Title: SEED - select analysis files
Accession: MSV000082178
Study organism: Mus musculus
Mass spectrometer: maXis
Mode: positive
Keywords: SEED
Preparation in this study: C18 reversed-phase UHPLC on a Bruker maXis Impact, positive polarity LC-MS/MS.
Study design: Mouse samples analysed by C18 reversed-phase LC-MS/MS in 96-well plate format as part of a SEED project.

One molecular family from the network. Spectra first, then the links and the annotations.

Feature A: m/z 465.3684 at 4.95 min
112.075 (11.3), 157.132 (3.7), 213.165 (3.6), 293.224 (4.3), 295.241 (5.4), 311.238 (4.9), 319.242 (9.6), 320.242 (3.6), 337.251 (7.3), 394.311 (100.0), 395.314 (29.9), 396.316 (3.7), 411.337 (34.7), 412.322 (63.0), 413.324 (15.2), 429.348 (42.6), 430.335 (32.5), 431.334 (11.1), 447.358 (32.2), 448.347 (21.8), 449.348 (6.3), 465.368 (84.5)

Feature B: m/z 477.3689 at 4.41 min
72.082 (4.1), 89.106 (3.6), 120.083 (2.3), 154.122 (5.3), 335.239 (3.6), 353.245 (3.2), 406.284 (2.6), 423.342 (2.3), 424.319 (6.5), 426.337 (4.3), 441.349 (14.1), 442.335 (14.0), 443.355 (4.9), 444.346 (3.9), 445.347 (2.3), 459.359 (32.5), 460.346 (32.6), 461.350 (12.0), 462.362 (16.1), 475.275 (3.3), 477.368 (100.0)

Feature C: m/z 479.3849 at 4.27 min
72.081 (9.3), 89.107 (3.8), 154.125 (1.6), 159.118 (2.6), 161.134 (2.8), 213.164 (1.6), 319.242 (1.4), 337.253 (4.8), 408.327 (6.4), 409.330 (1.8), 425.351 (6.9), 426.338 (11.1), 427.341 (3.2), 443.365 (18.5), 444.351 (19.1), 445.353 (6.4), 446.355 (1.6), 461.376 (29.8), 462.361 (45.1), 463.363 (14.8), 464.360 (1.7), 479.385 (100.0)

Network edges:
C - A: 14.017 (+CH2)
C - B: 2.016 (+H2)

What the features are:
A: 1,3-diaminopropane-CA, CC(CCC(=O)NCCCN)C1CCC2C3C(O)CC4CC(O)CCC4(C)C3CC(O)C12C or a close isomer (C27H48N2O4, [M+H]+). Class: Steroids and steroid derivatives.
C: Ion C28H51N2O4+, likely [M+H]+ of C28H50N2O4; structure open. Class: Steroids and steroid derivatives.
B: Ion C28H49N2O4+, likely [M+H]+ of C28H48N2O4; structure open. Class: Steroids and steroid derivatives.
